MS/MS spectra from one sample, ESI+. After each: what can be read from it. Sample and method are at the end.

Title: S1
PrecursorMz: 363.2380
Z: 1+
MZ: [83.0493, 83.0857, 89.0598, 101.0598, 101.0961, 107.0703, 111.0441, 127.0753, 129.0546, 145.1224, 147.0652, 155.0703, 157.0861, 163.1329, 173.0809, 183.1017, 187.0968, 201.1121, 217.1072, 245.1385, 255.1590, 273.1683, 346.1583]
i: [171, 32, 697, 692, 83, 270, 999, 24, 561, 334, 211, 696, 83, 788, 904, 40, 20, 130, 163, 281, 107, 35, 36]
annotation: ["C5H7O+", null, "C4H9O2+", "C5H9O2+", "C6H13O+", "C4H11O3+", "C6H7O2+", null, null, "C8H17O2+", null, "C8H11O3+", "C8H13O3+", "C8H19O3+", "C8H13O4+", null, null, "C10H17O4+", "C10H17O5+", "C12H21O5+", null, null, null]
-> C18H35O7+; most likely C18H34O7 as [M+H]+. No structure assigned. RT = 516 s

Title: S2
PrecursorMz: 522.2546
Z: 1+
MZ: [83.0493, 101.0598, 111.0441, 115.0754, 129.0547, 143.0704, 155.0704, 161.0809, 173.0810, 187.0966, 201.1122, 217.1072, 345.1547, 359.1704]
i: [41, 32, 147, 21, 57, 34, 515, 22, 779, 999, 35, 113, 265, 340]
annotation: ["C5H7O+", null, "C6H7O2+", null, null, null, "C8H11O3+", null, "C8H13O4+", "C9H15O4+", null, "C10H17O5+", "C16H25O8+", "C17H27O8+"]
-> C23H40NO12+; most likely C23H36O12 as [M+NH4]+. No structure assigned. Class: Carboxylic acids and derivatives. RT = 517 s

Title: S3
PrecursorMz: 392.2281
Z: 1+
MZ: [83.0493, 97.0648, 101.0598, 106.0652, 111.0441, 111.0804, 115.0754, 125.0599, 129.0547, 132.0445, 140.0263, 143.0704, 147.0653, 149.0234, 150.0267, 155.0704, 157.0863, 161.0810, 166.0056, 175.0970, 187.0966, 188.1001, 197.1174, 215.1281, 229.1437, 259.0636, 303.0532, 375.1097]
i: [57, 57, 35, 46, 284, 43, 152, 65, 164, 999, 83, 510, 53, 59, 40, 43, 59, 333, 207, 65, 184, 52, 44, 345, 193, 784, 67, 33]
annotation: ["C5H7O+", "C6H9O+", null, null, "C6H7O2+", "C7H11O+", "C6H11O2+", "C7H9O2+", null, null, null, "C7H11O3+", null, "C8H5O3+", null, "C8H11O3+", "C8H13O3+", "C7H13O4+", null, "C8H15O4+", "C9H15O4+", null, "C11H17O3+", "C11H19O4+", "C12H21O4+", null, null, null]
-> Ion formula C18H34NO8+; adduct and structure open. RT = 517 s

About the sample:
Source given for the study: environmental samples
MS platform: Q Exactive
Study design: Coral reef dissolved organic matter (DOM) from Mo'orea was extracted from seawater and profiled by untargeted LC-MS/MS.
Method: Q Exactive LC-MS/MS, PPL extract
Setting: coral reef, Mo'orea
Material: seawater DOM (PPL extract)
Study: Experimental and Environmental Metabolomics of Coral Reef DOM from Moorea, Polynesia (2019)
